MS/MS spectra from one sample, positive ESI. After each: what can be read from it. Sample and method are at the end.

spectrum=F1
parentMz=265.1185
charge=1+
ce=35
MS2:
84.0444	0.11 [C4H6NO+ (loss of C9H11NO3)]
91.0542	0.15 [C7H7+ benzyl/tropylium]
101.0709	0.10 [C4H9N2O+ (loss of C9H8O3)]
129.0658	0.12 [C5H9N2O2+ (loss of C8H8O2)]
130.0498	1.00 [C5H8NO3+ from *C(CCC(N)=O)C(=O)O]
131.0531	0.06
136.0756	0.12 [C8H10NO+ from *NC(=O)Cc1ccccc1]
147.0764	0.24 [C5H11N2O3+ from *NC(CCC(N)=O)C(=O)O]
//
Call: Neutral formula C13H16N2O4 ([M+H]+); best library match Phenylacetylglutamine, SMILES NC(=O)CCC(NC(=O)Cc1ccccc1)C(=O)O. RT = 5.5 min

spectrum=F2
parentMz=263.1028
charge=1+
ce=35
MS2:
70.0651	1.00 [C4H8N+ (loss of C9H7NO4)]
116.0706	0.44 [C5H10NO2+ (loss of C8H5NO2)]
120.0807	0.39 [C8H10N+ (loss of C5H5NO4)]
157.0760	0.08 [C10H9N2+ (loss of C3H6O4)]
175.0865	0.04 [C10H11N2O+ (loss of C3H4O3)]
//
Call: Composition C13H15N2O4+; not identified further. RT = 5.5 min.
Chance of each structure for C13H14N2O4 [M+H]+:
CC(=O)N1C(C(=O)O)CC2(O)c3ccccc3NC12 (0.16)
not listed (0.84)

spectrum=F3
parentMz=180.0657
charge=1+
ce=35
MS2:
105.0334	1.00 [C7H5O+ (loss of C2H5NO2)]
106.0368	0.08
//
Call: Composition C9H10NO3+; not identified further. Class: Benzene and substituted derivatives. RT = 5.5 min

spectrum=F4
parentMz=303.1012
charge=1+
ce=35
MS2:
72.0808	0.39 [C4H10N+]
84.0444	0.86 [C4H6NO+]
85.0284	1.00 [C4H5O2+]
93.0699	0.39 [C7H9+]
99.0805	0.86 [C6H11O+]
100.0838	0.52
102.0550	0.62 [C4H8NO2+]
130.0499	0.90 [C5H8NO3+ (loss of C7H11NO2S)]
139.0754	0.34 [C8H11O2+ (loss of C4H8N2O3S)]
148.0605	0.50 [C5H10NO4+ (loss of C7H9NOS)]
157.0860	0.32 [C8H13O3+ (loss of C4H6N2O2S)]
172.0427	0.97 [C7H10NO2S+ (loss of C5H9NO3)]
188.0707	0.42 [C11H10NO2+ (loss of CH9NO3S)]
215.0850	0.55 [C9H15N2O2S+ (loss of C3H4O3)]
//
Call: Ion C12H19N2O5S+, likely [M+H]+ of C12H18N2O5S; structure open. Class: Carboxylic acids and derivatives. RT = 5.5 min

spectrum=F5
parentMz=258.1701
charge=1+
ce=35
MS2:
60.0808	0.08 [C3H10N+ (loss of C10H14O4)]
85.0284	1.00 [C4H5O2+ (loss of C9H19NO2)]
86.0317	0.45
97.0648	0.17 [C6H9O+ (loss of C7H15NO3)]
98.0681	0.10
115.0756	0.06 [C6H11O2+ (loss of C7H13NO2)]
177.0909	0.06 [C11H13O2+ (loss of C2H11NO2)]
181.0857	0.11 [C10H13O3+ (loss of C3H11NO)]
195.1013	0.06 [C11H15O3+ (loss of C2H9NO)]
199.0966	0.09 [C10H15O4+ (loss of C3H9N)]
200.0999	0.30
202.0170	0.15
218.0481	0.05
241.1335	0.12
//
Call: Lipid: CAR 6:1 (C13H23NO4, [M+H]+). RT = 5.5 min

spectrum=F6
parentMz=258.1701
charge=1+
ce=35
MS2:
60.0808	0.07 [C3H10N+ (loss of C10H14O4)]
85.0284	1.00 [C4H5O2+ (loss of C9H19NO2)]
86.0317	0.04
97.0648	0.16 [C6H9O+ (loss of C7H15NO3)]
115.0753	0.07 [C6H11O2+ (loss of C7H13NO2)]
199.0965	0.32 [C10H15O4+ (loss of C3H9N)]
258.1700	0.28 [C13H24NO4+ precursor]
//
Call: Fragments are those of a acylcarnitine. Mass fits CAR 6:1, C13H23NO4, as [M+H]+. RT = 5.5 min

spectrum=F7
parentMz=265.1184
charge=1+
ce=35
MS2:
84.0443	0.12 [C4H6NO+ (loss of C9H11NO3)]
91.0542	0.15 [C7H7+ benzyl/tropylium]
101.0710	0.08 [C4H9N2O+ (loss of C9H8O3)]
129.0658	0.13 [C5H9N2O2+ (loss of C8H8O2)]
130.0498	1.00 [C5H8NO3+ from *C(CCC(N)=O)C(=O)O]
131.0531	0.05
136.0756	0.13 [C8H10NO+ from *NC(=O)Cc1ccccc1]
147.0764	0.19 [C5H11N2O3+ from *NC(CCC(N)=O)C(=O)O]
//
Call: Neutral formula C13H16N2O4 ([M+H]+); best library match Phenylacetylglutamine, SMILES NC(=O)CCC(NC(=O)Cc1ccccc1)C(=O)O. Belongs to Organic acids and derivatives / Carboxylic acids and derivatives. RT = 5.5 min

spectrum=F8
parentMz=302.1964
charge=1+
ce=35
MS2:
60.0807	0.12 [C3H10N+]
81.0698	0.14 [C6H9+]
85.0284	0.07 [C4H5O2+]
85.0647	0.06 [C5H9O+]
99.0804	1.00 [C6H11O+]
100.0838	0.05
130.0651	0.05 [C9H8N+ (loss of C6H20O5)]
243.1228	0.09 [C12H19O5+ (loss of C3H9N)]
302.1962	0.68 [C15H28NO5+ precursor]
//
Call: Ion C15H28NO5+, likely [M+H]+ of C15H27NO5; structure open. RT = 5.5 min.
Chance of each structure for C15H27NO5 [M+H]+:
CC1CCCC(CC(=O)OC(CC(=O)[O-])C[N+](C)(C)C)O1 (in silico) (0.12)
CCC1CCC(CC(=O)OC(CC(=O)[O-])C[N+](C)(C)C)O1 (in silico) (0.03)
not listed (0.85)

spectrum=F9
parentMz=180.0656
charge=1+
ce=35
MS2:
105.0335	1.00 [C7H5O+ (loss of C2H5NO2)]
106.0368	0.08
//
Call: Composition C9H10NO3+; not identified further. Class: Benzene and substituted derivatives. RT = 5.5 min

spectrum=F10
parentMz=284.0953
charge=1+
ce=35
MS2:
56.0495	0.18 [C3H6N+]
74.0236	0.16 [C2H4NO2+]
75.0262	0.07
91.0543	0.07 [C7H7+ (loss of C6H11NO4S)]
121.0759	0.04
149.0266	0.08 [C5H9O3S+ (loss of C8H9NO)]
153.0481	0.16
155.0636	0.05
166.0531	0.28 [C5H12NO3S+ (loss of C8H6O)]
174.0913	0.25 [C11H12NO+ (loss of C2H6O3S)]
220.0968	1.00 [C12H14NO3+ (loss of CH4OS)]
221.1005	0.15
//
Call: Ion C13H18NO4S+, likely [M+H]+ of C13H17NO4S; structure open. Class: Carboxylic acids and derivatives. RT = 5.5 min.
Chance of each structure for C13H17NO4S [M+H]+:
4-methylsulfinyl-2-[(2-phenylacetyl)amino]butanoic acid, CS(=O)CCC(NC(=O)Cc1ccccc1)C(=O)O (in silico) (0.22)
not listed (0.78)

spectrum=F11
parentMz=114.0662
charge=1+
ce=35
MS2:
44.0495	0.13 [C2H6N+ (loss of C2H2N2O)]
70.0651	0.01
86.0713	0.07 [C3H8N3+ (loss of CO)]
114.0661	1.00 [C4H8N3O+ precursor]
//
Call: Ion C4H8N3O+, likely [M+H]+ of C4H7N3O; structure open. RT = 5.5 min.
Chance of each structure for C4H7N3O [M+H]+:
Creatinine, CN1CC(=O)NC1=N (0.36)
not listed (0.64)

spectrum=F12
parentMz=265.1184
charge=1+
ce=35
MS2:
84.0444	0.14 [C4H6NO+ (loss of C9H11NO3)]
91.0542	0.17 [C7H7+ benzyl/tropylium]
101.0709	0.08 [C4H9N2O+ (loss of C9H8O3)]
129.0659	0.13 [C5H9N2O2+ (loss of C8H8O2)]
130.0498	1.00 [C5H8NO3+ from *C(CCC(N)=O)C(=O)O]
131.0531	0.05
136.0756	0.15 [C8H10NO+ from *NC(=O)Cc1ccccc1]
147.0764	0.21 [C5H11N2O3+ from *NC(CCC(N)=O)C(=O)O]
//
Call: Putatively Phenylacetylglutamine (C13H16N2O4, [M+H]+): C(CCC(N)=O)(NC(=O)Cc1ccccc1)C(=O)O. RT = 5.5 min

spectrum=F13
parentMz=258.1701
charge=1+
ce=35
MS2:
60.0807	0.07 [C3H10N+ (loss of C10H14O4)]
85.0284	1.00 [C4H5O2+ (loss of C9H19NO2)]
86.0318	0.04
95.0491	0.06 [C6H7O+ (loss of C7H17NO3)]
97.0648	0.15 [C6H9O+ (loss of C7H15NO3)]
115.0751	0.06 [C6H11O2+ (loss of C7H13NO2)]
135.0804	0.04 [C9H11O+ (loss of C4H13NO3)]
159.0806	0.05 [C11H11O+ (loss of C2H13NO3)]
177.0909	0.06 [C11H13O2+ (loss of C2H11NO2)]
181.0860	0.09 [C10H13O3+ (loss of C3H11NO)]
195.1016	0.14 [C11H15O3+ (loss of C2H9NO)]
199.0965	0.29 [C10H15O4+ (loss of C3H9N)]
200.0999	0.04
258.1699	0.28 [C13H24NO4+ precursor]
//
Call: CAR 6:1, C13H23NO4, [M+H]+; acylcarnitine by its class-specific fragments. The chain is known only by its carbons and double bonds. RT = 5.5 min

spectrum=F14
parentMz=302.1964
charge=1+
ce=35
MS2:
60.0807	0.11 [C3H10N+]
81.0699	0.14 [C6H9+]
85.0284	0.09 [C4H5O2+]
85.0648	0.08 [C5H9O+]
99.0804	1.00 [C6H11O+]
100.0838	0.08
130.0652	0.05 [C9H8N+ (loss of C6H20O5)]
141.0909	0.05 [C8H13O2+ (loss of C7H15NO3)]
243.1227	0.09 [C12H19O5+ (loss of C3H9N)]
302.1962	0.68 [C15H28NO5+ precursor]
//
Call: Ion C15H28NO5+, likely [M+H]+ of C15H27NO5; structure open. RT = 5.5 min.
Chance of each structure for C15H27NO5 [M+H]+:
CC1CCCC(CC(=O)OC(CC(=O)[O-])C[N+](C)(C)C)O1 (in silico) (0.12)
CCC1CCC(CC(=O)OC(CC(=O)[O-])C[N+](C)(C)C)O1 (in silico) (0.03)
not listed (0.85)

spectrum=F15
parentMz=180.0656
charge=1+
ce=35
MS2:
105.0334	1.00 [C7H5O+ (loss of C2H5NO2)]
106.0368	0.08
//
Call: Composition C9H10NO3+; not identified further. Class: Benzene and substituted derivatives. RT = 5.5 min

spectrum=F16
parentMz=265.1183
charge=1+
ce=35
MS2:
84.0444	0.12 [C4H6NO+ (loss of C9H11NO3)]
91.0542	0.15 [C7H7+ benzyl/tropylium]
101.0709	0.05 [C4H9N2O+ (loss of C9H8O3)]
129.0658	0.13 [C5H9N2O2+ (loss of C8H8O2)]
130.0498	1.00 [C5H8NO3+ from *C(CCC(N)=O)C(=O)O]
131.0531	0.06
136.0757	0.16 [C8H10NO+ from *NC(=O)Cc1ccccc1]
147.0764	0.17 [C5H11N2O3+ from *NC(CCC(N)=O)C(=O)O]
//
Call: Phenylacetylglutamine, C13H16N2O4, [M+H]+, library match (level 2). SMILES NC(=O)CCC(NC(=O)Cc1ccccc1)C(=O)O Stereochemistry is not determined. Compound class: Carboxylic acids and derivatives. RT = 5.5 min

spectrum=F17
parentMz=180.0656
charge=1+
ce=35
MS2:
105.0335	1.00 [C7H5O+ (loss of C2H5NO2)]
106.0368	0.08
//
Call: Composition C9H10NO3+; not identified further. RT = 5.5 min

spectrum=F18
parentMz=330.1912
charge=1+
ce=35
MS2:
60.0807	0.29 [C3H10N+]
85.0284	0.89 [C4H5O2+]
95.0855	0.11 [C7H11+]
105.0698	0.09 [C8H9+]
123.0804	0.81 [C8H11O+]
124.0836	0.06
141.0909	0.09 [C8H13O2+ (loss of C8H15NO4)]
144.1018	0.10 [C7H14NO2+ (loss of C9H14O4)]
151.0753	1.00 [C9H11O2+ (loss of C7H17NO4)]
152.0786	0.09
169.0860	0.19 [C9H13O3+ (loss of C7H15NO3)]
225.1124	0.07 [C12H17O4+ (loss of C4H11NO2)]
253.1072	0.17 [C13H17O5+ (loss of C3H11NO)]
330.1912	0.79 [C16H28NO6+ precursor]
//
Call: acylcarnitine; CAR 9:2;O2; C16H27NO6; [M+H]+. RT = 5.5 min

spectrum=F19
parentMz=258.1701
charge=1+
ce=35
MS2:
60.0808	0.07 [C3H10N+ (loss of C10H14O4)]
81.0335	0.06 [C5H5O+ (loss of C8H19NO3)]
85.0284	1.00 [C4H5O2+ (loss of C9H19NO2)]
95.0492	0.12 [C6H7O+ (loss of C7H17NO3)]
97.0648	0.11 [C6H9O+ (loss of C7H15NO3)]
119.0855	0.06 [C9H11+ (loss of C4H13NO4)]
135.0804	0.09 [C9H11O+ (loss of C4H13NO3)]
137.0596	0.05 [C8H9O2+ (loss of C5H15NO2)]
159.0800	0.05 [C11H11O+ (loss of C2H13NO3)]
177.0911	0.11 [C11H13O2+ (loss of C2H11NO2)]
181.0861	0.16 [C10H13O3+ (loss of C3H11NO)]
195.1017	0.25 [C11H15O3+ (loss of C2H9NO)]
199.0965	0.20 [C10H15O4+ (loss of C3H9N)]
258.1694	0.17 [C13H24NO4+ precursor]
//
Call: Fragments are those of a acylcarnitine. Mass fits CAR 6:1, C13H23NO4, as [M+H]+. RT = 5.5 min

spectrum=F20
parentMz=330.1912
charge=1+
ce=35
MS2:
60.0808	0.27 [C3H10N+]
85.0284	0.93 [C4H5O2+]
95.0855	0.10 [C7H11+]
105.0699	0.10 [C8H9+]
123.0804	0.80 [C8H11O+]
124.0838	0.05
141.0910	0.07 [C8H13O2+ (loss of C8H15NO4)]
144.1020	0.08 [C7H14NO2+ (loss of C9H14O4)]
151.0753	1.00 [C9H11O2+ (loss of C7H17NO4)]
152.0787	0.08
169.0860	0.20 [C9H13O3+ (loss of C7H15NO3)]
225.1120	0.06 [C12H17O4+ (loss of C4H11NO2)]
253.1073	0.18 [C13H17O5+ (loss of C3H11NO)]
330.1912	0.75 [C16H28NO6+ precursor]
//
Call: Lipid: CAR 9:2;O2 (C16H27NO6, [M+H]+). Only the carbons, unsaturation and extra oxygens of the chain are known. RT = 5.6 min

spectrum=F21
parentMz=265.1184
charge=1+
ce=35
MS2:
84.0444	0.14 [C4H6NO+ (loss of C9H11NO3)]
91.0542	0.15 [C7H7+ benzyl/tropylium]
101.0710	0.05 [C4H9N2O+ (loss of C9H8O3)]
129.0658	0.12 [C5H9N2O2+ (loss of C8H8O2)]
130.0498	1.00 [C5H8NO3+ from *C(CCC(N)=O)C(=O)O]
131.0531	0.05
136.0757	0.15 [C8H10NO+ from *NC(=O)Cc1ccccc1]
147.0763	0.14 [C5H11N2O3+ from *NC(CCC(N)=O)C(=O)O]
//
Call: C13H16N2O4, seen as [M+H]+. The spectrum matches Phenylacetylglutamine, c1ccccc1CC(=O)NC(CCC(N)=O)C(=O)O (MSI level 2). (Carboxylic acids and derivatives). RT = 5.6 min

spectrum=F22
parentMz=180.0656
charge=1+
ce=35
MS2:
105.0334	1.00 [C7H5O+ (loss of C2H5NO2)]
106.0368	0.07
//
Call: Composition C9H10NO3+; not identified further. Class: Benzene and substituted derivatives. RT = 5.6 min

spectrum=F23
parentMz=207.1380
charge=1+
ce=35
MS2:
85.0649	0.22 [C5H9O+ (loss of C8H10O)]
95.0855	0.78 [C7H11+ (loss of C6H8O2)]
105.0699	0.19 [C8H9+ (loss of C5H10O2)]
107.0857	0.26 [C8H11+ (loss of C5H8O2)]
119.0854	0.26 [C9H11+ (loss of C4H8O2)]
123.0804	1.00 [C8H11O+ (loss of C5H8O)]
147.0803	0.40 [C10H11O+ (loss of C3H8O)]
147.1169	0.21 [C11H15+ (loss of C2H4O2)]
149.0960	0.81 [C10H13O+ (loss of C3H6O)]
161.0961	0.63 [C11H13O+ (loss of C2H6O)]
161.1326	0.31 [C12H17+ (loss of CH2O2)]
189.0912	0.31
189.1276	0.29 [C13H17O+ (loss of H2O)]
207.1382	0.56 [C13H19O2+ precursor]
//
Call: Composition C13H19O2+; not identified further. RT = 5.6 min

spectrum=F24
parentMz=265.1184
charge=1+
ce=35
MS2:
84.0444	0.13 [C4H6NO+ (loss of C9H11NO3)]
91.0542	0.13 [C7H7+ benzyl/tropylium]
101.0709	0.04 [C4H9N2O+ (loss of C9H8O3)]
129.0659	0.11 [C5H9N2O2+ (loss of C8H8O2)]
130.0498	1.00 [C5H8NO3+ from *C(CCC(N)=O)C(=O)O]
131.0531	0.05
136.0757	0.14 [C8H10NO+ from *NC(=O)Cc1ccccc1]
147.0764	0.14 [C5H11N2O3+ from *NC(CCC(N)=O)C(=O)O]
//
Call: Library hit: Phenylacetylglutamine; C13H16N2O4; [M+H]+; NC(=O)CCC(NC(=O)Cc1ccccc1)C(=O)O. A positional isomer or stereoisomer could give the same spectrum. RT = 5.6 min

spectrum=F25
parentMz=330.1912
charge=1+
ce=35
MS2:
60.0807	0.40 [C3H10N+]
61.0841	0.08
85.0284	0.98 [C4H5O2+]
86.0317	0.31
95.0855	0.11 [C7H11+]
105.0698	0.09 [C8H9+]
123.0804	0.73 [C8H11O+]
124.0837	0.52
151.0753	0.84 [C9H11O2+ (loss of C7H17NO4)]
152.0787	1.00
169.0860	0.15 [C9H13O3+ (loss of C7H15NO3)]
170.0894	0.16
193.1223	0.09 [C12H17O2+ (loss of C4H11NO4)]
254.1107	0.23
//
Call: acylcarnitine; CAR 9:2;O2; C16H27NO6; [M+H]+. The places of the oxygens and of any double bond are not determined. RT = 5.6 min

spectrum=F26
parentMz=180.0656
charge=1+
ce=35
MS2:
105.0335	1.00 [C7H5O+ (loss of C2H5NO2)]
106.0368	0.07
//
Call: Composition C9H10NO3+; not identified further. Class: Benzene and substituted derivatives. RT = 5.6 min

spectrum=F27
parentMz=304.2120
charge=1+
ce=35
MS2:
60.0807	0.15 [C3H10N+]
81.0699	0.07 [C6H9+]
85.0284	1.00 [C4H5O2+]
86.0317	0.04
97.1011	0.08 [C7H13+]
99.0804	0.07 [C6H11O+]
100.0838	0.06
122.0269	0.08
125.0960	0.29 [C8H13O+ (loss of C7H17NO4)]
143.1067	0.15 [C8H15O2+ (loss of C7H15NO3)]
165.0908	0.09 [C10H13O2+ (loss of C5H17NO3)]
227.1281	0.14 [C12H19O4+ (loss of C3H11NO)]
233.1174	0.08
304.2130	0.30 [C15H30NO5+ precursor]
//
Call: CAR 8:0;O, C15H29NO5, [M+H]+; acylcarnitine by its class-specific fragments. RT = 5.6 min

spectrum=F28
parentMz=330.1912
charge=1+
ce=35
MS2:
60.0807	0.24 [C3H10N+]
85.0284	0.73 [C4H5O2+]
95.0855	0.09 [C7H11+]
105.0698	0.10 [C8H9+]
123.0804	0.64 [C8H11O+]
124.0836	0.05
133.0649	0.05 [C9H9O+ (loss of C7H19NO5)]
144.1019	0.09 [C7H14NO2+ (loss of C9H14O4)]
151.0753	1.00 [C9H11O2+ (loss of C7H17NO4)]
152.0788	0.10
169.0858	0.19 [C9H13O3+ (loss of C7H15NO3)]
253.1072	0.19 [C13H17O5+ (loss of C3H11NO)]
330.1911	0.68 [C16H28NO6+ precursor]
//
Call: CAR 9:2;O2, C16H27NO6, [M+H]+; acylcarnitine by its class-specific fragments. Only the carbons, unsaturation and extra oxygens of the chain are known. RT = 5.6 min

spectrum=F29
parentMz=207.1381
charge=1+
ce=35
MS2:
95.0855	0.86 [C7H11+ (loss of C6H8O2)]
107.0856	0.19 [C8H11+ (loss of C5H8O2)]
119.0855	0.38 [C9H11+ (loss of C4H8O2)]
121.1013	0.22 [C9H13+ (loss of C4H6O2)]
123.0804	1.00 [C8H11O+ (loss of C5H8O)]
147.0804	0.62 [C10H11O+ (loss of C3H8O)]
147.1168	0.22 [C11H15+ (loss of C2H4O2)]
149.0960	0.84 [C10H13O+ (loss of C3H6O)]
161.0961	0.65 [C11H13O+ (loss of C2H6O)]
161.1323	0.27 [C12H17+ (loss of CH2O2)]
165.1275	0.17 [C11H17O+ (loss of C2H2O)]
189.0912	0.46
189.1275	0.35 [C13H17O+ (loss of H2O)]
207.1383	0.41 [C13H19O2+ precursor]
//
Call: Composition C13H19O2+; not identified further. RT = 5.6 min

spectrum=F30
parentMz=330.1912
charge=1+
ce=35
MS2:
60.0807	0.47 [C3H10N+]
61.0841	0.12
85.0284	1.00 [C4H5O2+]
86.0318	0.35
95.0855	0.11 [C7H11+]
105.0699	0.14 [C8H9+]
123.0805	0.72 [C8H11O+]
124.0838	0.56
151.0754	0.89 [C9H11O2+ (loss of C7H17NO4)]
152.0787	0.94
169.0856	0.12 [C9H13O3+ (loss of C7H15NO3)]
170.0893	0.16
193.1227	0.16 [C12H17O2+ (loss of C4H11NO4)]
254.1107	0.21
//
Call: [M+H]+ of CAR 9:2;O2, C16H27NO6 (rule-based lipid annotation). RT = 5.6 min

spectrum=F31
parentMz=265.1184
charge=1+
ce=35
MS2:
84.0443	0.14 [C4H6NO+ (loss of C9H11NO3)]
91.0542	0.16 [C7H7+ benzyl/tropylium]
129.0658	0.13 [C5H9N2O2+ (loss of C8H8O2)]
130.0498	1.00 [C5H8NO3+ from *C(CCC(N)=O)C(=O)O]
131.0531	0.06
136.0756	0.16 [C8H10NO+ from *NC(=O)Cc1ccccc1]
147.0764	0.16 [C5H11N2O3+ from *NC(CCC(N)=O)C(=O)O]
//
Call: [M+H]+, C13H16N2O4, NC(=O)CCC(NC(=O)Cc1ccccc1)C(=O)O, Phenylacetylglutamine [level 2]. RT = 5.6 min

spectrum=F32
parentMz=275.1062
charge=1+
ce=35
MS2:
56.0495	0.04 [C3H6N+]
70.0651	0.18 [C4H8N+]
104.0528	0.27 [C4H10NS+ (loss of C7H9NO4)]
116.0706	1.00 [C5H10NO2+ (loss of C6H9NO2S)]
117.0740	0.04
135.0804	0.06 [C9H11O+ (loss of C2H8N2O3S)]
163.0754	0.10 [C10H11O2+ (loss of CH8N2O2S)]
181.0860	0.10 [C10H13O3+ (loss of CH6N2OS)]
//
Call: Ion C11H19N2O4S+, likely [M+H]+ of C11H18N2O4S; structure open. Class: Carboxylic acids and derivatives. RT = 5.6 min.
Chance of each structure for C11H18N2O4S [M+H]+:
CSCCC(NC=O)C(=O)N1CCCC1C(=O)O (in silico) (0.22)
not listed (0.78)

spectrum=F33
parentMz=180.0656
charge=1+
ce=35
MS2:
105.0335	1.00 [C7H5O+ (loss of C2H5NO2)]
106.0368	0.08
135.0442	0.05 [C8H7O2+ (loss of CH3NO)]
//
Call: Composition C9H10NO3+; not identified further. Class: Benzene and substituted derivatives. RT = 5.6 min

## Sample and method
Acquired on: Thermo Orbitrap Exploris 480
Study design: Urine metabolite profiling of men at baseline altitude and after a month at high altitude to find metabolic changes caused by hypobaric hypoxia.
Run type: pooled QC
Sample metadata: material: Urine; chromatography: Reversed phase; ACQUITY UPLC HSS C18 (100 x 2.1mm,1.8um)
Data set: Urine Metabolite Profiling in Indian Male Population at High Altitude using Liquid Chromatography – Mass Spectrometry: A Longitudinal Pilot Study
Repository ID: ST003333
